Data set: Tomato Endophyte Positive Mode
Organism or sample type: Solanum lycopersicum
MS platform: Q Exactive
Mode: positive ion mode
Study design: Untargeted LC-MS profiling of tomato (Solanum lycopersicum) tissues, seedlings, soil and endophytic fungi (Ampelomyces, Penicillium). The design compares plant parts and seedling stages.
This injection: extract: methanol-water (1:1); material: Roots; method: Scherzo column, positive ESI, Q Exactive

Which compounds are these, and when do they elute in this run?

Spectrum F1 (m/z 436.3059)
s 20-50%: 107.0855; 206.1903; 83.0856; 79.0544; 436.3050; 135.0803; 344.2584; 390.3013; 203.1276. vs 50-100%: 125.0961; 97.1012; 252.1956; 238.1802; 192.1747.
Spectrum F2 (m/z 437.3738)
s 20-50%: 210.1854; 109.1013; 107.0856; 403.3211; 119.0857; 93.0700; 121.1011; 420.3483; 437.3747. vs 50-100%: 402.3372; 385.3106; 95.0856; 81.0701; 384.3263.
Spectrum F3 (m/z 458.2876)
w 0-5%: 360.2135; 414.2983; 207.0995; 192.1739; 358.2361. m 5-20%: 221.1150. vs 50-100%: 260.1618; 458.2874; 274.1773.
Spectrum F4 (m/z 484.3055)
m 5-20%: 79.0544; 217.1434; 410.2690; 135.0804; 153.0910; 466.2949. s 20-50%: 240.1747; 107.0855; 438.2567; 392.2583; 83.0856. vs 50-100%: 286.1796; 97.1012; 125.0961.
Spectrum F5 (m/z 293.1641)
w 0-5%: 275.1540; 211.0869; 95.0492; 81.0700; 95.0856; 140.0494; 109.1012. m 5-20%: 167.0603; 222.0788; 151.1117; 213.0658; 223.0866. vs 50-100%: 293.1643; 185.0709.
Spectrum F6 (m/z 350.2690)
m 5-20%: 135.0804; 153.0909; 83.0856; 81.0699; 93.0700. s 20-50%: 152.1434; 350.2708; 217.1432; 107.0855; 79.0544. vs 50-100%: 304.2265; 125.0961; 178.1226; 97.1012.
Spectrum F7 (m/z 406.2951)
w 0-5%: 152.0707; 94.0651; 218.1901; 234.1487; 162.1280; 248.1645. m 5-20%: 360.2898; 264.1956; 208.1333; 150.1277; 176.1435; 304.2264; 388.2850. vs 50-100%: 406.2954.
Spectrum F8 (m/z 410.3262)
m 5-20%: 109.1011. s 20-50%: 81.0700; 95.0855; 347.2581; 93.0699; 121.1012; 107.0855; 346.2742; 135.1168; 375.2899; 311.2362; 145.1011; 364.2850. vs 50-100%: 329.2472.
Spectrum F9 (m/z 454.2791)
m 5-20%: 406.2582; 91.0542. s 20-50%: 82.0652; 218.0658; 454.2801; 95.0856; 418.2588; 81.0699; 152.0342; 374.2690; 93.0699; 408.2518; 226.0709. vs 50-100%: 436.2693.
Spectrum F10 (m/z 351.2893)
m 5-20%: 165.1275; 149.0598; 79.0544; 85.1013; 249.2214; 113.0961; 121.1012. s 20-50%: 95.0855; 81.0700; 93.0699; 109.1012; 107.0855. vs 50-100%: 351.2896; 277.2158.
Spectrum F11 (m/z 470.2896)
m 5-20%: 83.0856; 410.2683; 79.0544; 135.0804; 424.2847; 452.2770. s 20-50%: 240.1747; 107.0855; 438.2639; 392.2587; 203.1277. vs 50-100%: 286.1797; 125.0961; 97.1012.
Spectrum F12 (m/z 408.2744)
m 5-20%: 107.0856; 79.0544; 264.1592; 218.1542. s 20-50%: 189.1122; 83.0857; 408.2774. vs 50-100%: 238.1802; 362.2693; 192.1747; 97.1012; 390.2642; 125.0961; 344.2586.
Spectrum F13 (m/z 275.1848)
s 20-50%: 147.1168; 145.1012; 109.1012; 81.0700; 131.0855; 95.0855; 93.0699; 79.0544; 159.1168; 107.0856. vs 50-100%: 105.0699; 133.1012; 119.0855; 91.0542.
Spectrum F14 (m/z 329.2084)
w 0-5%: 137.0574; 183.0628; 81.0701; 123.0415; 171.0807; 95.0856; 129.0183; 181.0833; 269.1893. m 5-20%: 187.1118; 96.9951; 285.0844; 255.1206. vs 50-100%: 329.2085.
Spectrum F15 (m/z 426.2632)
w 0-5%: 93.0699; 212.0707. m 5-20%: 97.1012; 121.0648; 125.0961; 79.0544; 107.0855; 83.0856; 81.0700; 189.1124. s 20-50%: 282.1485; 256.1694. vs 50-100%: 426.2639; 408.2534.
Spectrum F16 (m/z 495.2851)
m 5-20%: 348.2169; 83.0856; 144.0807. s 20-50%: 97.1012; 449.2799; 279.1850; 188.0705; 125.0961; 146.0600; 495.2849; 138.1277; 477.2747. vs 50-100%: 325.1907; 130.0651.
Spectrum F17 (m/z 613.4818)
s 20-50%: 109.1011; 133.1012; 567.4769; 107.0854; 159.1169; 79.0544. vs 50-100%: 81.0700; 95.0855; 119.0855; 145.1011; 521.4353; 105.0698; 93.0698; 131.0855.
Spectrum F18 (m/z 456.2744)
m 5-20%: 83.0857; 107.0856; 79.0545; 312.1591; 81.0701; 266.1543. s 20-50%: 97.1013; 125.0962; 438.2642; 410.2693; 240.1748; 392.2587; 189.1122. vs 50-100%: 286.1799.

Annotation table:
F1 (436.3059): The ion is C25H42NO5+. tR 817 s.
Fragment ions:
79.0544: C6H7+
83.0856: C6H11+
97.1012: C7H13+
107.0855: C8H11+
125.0961: C8H13O+
135.0803: C9H11O+
192.1747: C13H22N+
203.1276: C10H19O4+
206.1903: C14H24N+
238.1802: C14H24NO2+
252.1956: C15H26NO2+
344.2584: C22H34NO2+
390.3013: C24H40NO3+
436.3050: C25H42NO5+ (precursor)
F2 (437.3738): Best formula C26H48N2O3 as [M+H]+; not identified further. tR 758 s.
Fragment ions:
81.0701: C6H9+
93.0700: C7H9+
95.0856: C7H11+
107.0856: C8H11+
109.1013: C8H13+
119.0857: C9H11+
121.1011: C9H13+
210.1854: C13H24NO+
384.3263: C26H42NO+
402.3372: C26H44NO2+
420.3483: C26H46NO3+
437.3747: C26H49N2O3+ (precursor)
F3 (458.2876): C25H41NNaO5+; most likely C25H41NO5 as [M+Na]+. No structure assigned. Another ion of the same compound would help confirm this. tR 818 s.
Fragment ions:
221.1150: C11H18NaO3+
260.1618: C14H23NNaO2+
274.1773: C15H25NNaO2+
360.2135: C19H31NNaO4+
458.2874: C25H41NNaO5+ (precursor)
F4 (484.3055): The ion is C29H42NO5+. Confidence 0.99. tR 825 s.
Fragment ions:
79.0544: C6H7+
83.0856: C6H11+
97.1012: C7H13+
107.0855: C8H11+
125.0961: C8H13O+
135.0804: C9H11O+
153.0910: C9H13O2+
217.1434: C11H21O4+
240.1747: C17H22N+
286.1796: C18H24NO2+
392.2583: C26H34NO2+
410.2690: C26H36NO3+
466.2949: C29H40NO4+
F5 (293.1641): The ion is C19H21N2O+. Confidence 0.98. tR 831 s.
Fragment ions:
151.1117: C10H15O+
167.0603: C11H7N2+
185.0709: C11H9N2O+
222.0788: C14H10N2O+•
223.0866: C14H11N2O+
275.1540: C19H19N2+
293.1643: C19H21N2O+ (precursor)
F6 (350.2690): C21H36NO3+; most likely C21H35NO3 as [M+H]+. No structure assigned. tR 833 s.
Fragment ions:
79.0544: C6H7+
81.0699: C6H9+
83.0856: C6H11+
93.0700: C7H9+
97.1012: C7H13+
107.0855: C8H11+
125.0961: C8H13O+
135.0804: C9H11O+
152.1434: C10H18N+
153.0909: C9H13O2+
178.1226: C11H16NO+
304.2265: C19H30NO2+
350.2708: C21H36NO3+ (precursor)
F7 (406.2951): C24H40NO4+; most likely C24H39NO4 as [M+H]+. No structure assigned. tR 811 s.
Fragment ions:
94.0651: C6H8N+
150.1277: C10H16N+
152.0707: C8H10NO2+
162.1280: C11H16N+
176.1435: C12H18N+
208.1333: C12H18NO2+
218.1901: C15H24N+
234.1487: C14H20NO2+
248.1645: C15H22NO2+
264.1956: C16H26NO2+
304.2264: C19H30NO2+
360.2898: C23H38NO2+
388.2850: C24H38NO3+
406.2954: C24H40NO4+ (precursor)
F8 (410.3262): The ion is C24H44NO4+. Confidence 0.96. tR 777 s.
Fragment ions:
81.0700: C6H9+
93.0699: C7H9+
95.0855: C7H11+
107.0855: C8H11+
109.1011: C8H13+
121.1012: C9H13+
135.1168: C10H15+
145.1011: C11H13+
311.2362: C22H31O+
329.2472: C22H33O2+
346.2742: C22H36NO2+
347.2581: C22H35O3+
364.2850: C22H38NO3+
375.2899: C24H39O3+
F9 (454.2791): The ion is C24H40NO7+. tR 787 s.
Fragment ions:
81.0699: C6H9+
82.0652: C5H8N+
91.0542: C7H7+
93.0699: C7H9+
95.0856: C7H11+
152.0342: C7H6NO3+
218.0658: C8H12NO6+
226.0709: C10H12NO5+
374.2690: C23H36NO3+
406.2582: C23H36NO5+
408.2518: C23H36O6+•
418.2588: C24H36NO5+
436.2693: C24H38NO6+
454.2801: C24H40NO7+ (precursor)
F10 (351.2893): Formula only (level 4): C22H38O3, [M+H]+. tR 746 s.
Fragment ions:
79.0544: C6H7+
81.0700: C6H9+
85.1013: C6H13+
93.0699: C7H9+
95.0855: C7H11+
107.0855: C8H11+
109.1012: C8H13+
113.0961: C7H13O+
121.1012: C9H13+
149.0598: C9H9O2+
165.1275: C11H17O+
249.2214: C17H29O+
277.2158: C18H29O2+
351.2896: C22H39O3+ (precursor)
F11 (470.2896): The ion is C28H40NO5+. Confidence 1.00. tR 809 s.
Fragment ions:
79.0544: C6H7+
83.0856: C6H11+
97.1012: C7H13+
107.0855: C8H11+
125.0961: C8H13O+
135.0804: C9H11O+
203.1277: C10H19O4+
240.1747: C17H22N+
286.1797: C18H24NO2+
392.2587: C26H34NO2+
410.2683: C26H36NO3+
424.2847: C27H38NO3+
438.2639: C27H36NO4+
F12 (408.2744): The ion is C23H38NO5+. Confidence 1.00. tR 756 s.
Fragment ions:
79.0544: C6H7+
83.0857: C6H11+
97.1012: C7H13+
107.0856: C8H11+
125.0961: C8H13O+
189.1122: C9H17O4+
192.1747: C13H22N+
218.1542: C14H20NO+
238.1802: C14H24NO2+
264.1592: C15H22NO3+
344.2586: C22H34NO2+
362.2693: C22H36NO3+
390.2642: C23H36NO4+
408.2774: C23H38NO5+ (precursor)
F13 (275.1848): C14H27O5+; most likely C14H26O5 as [M+H]+. No structure assigned. tR 669 s.
Fragment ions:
79.0544: C6H7+
81.0700: C6H9+
91.0542: C7H7+
93.0699: C7H9+
95.0855: C7H11+
105.0699: C8H9+
107.0856: C8H11+
109.1012: C8H13+
119.0855: C9H11+
131.0855: C10H11+
133.1012: C10H13+
145.1012: C11H13+
147.1168: C11H15+
159.1168: C12H15+
F14 (329.2084): The ion is C19H30NaO3+. Another ion of the same compound would help confirm this. tR 786 s.
Fragment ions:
81.0701: C6H9+
95.0856: C7H11+
123.0415: C5H8NaO2+
137.0574: C6H10NaO2+
171.0807: C12H11O+
181.0833: C8H14NaO3+
187.1118: C13H15O+
269.1893: C19H25O+
329.2085: C19H30NaO3+ (precursor)
F15 (426.2632): C26H36NO4+; most likely C26H35NO4 as [M+H]+. No structure assigned. tR 710 s.
Fragment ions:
79.0544: C6H7+
81.0700: C6H9+
83.0856: C6H11+
93.0699: C7H9+
97.1012: C7H13+
107.0855: C8H11+
121.0648: C8H9O+
125.0961: C8H13O+
189.1124: C9H17O4+
212.0707: C13H10NO2+
256.1694: C17H22NO+
282.1485: C18H20NO2+
408.2534: C26H34NO3+
426.2639: C26H36NO4+ (precursor)
F16 (495.2851): C29H39N2O5+; most likely C29H38N2O5 as [M+H]+. No structure assigned. Confidence 0.94. tR 719 s.
Fragment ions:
83.0856: C6H11+
97.1012: C7H13+
125.0961: C8H13O+
130.0651: C9H8N+
138.1277: C9H16N+
144.0807: C10H10N+
146.0600: C9H8NO+
188.0705: C11H10NO2+
279.1850: C19H23N2+
325.1907: C20H25N2O2+
348.2169: C20H30NO4+
449.2799: C28H37N2O3+
477.2747: C29H37N2O4+
495.2849: C29H39N2O5+ (precursor)
F17 (613.4818): Ion formula probably C39H65O5+. tR 814 s.
Fragment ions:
79.0544: C6H7+
81.0700: C6H9+
93.0698: C7H9+
95.0855: C7H11+
105.0698: C8H9+
107.0854: C8H11+
109.1011: C8H13+
119.0855: C9H11+
131.0855: C10H11+
133.1012: C10H13+
145.1011: C11H13+
159.1169: C12H15+
521.4353: C36H57O2+
567.4769: C38H63O3+
F18 (456.2744): The ion is C27H38NO5+. tR 771 s.
Fragment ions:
79.0545: C6H7+
81.0701: C6H9+
83.0857: C6H11+
97.1013: C7H13+
107.0856: C8H11+
125.0962: C8H13O+
189.1122: C9H17O4+
240.1748: C17H22N+
266.1543: C18H20NO+
286.1799: C18H24NO2+
312.1591: C19H22NO3+
392.2587: C26H34NO2+
410.2693: C26H36NO3+
438.2642: C27H36NO4+
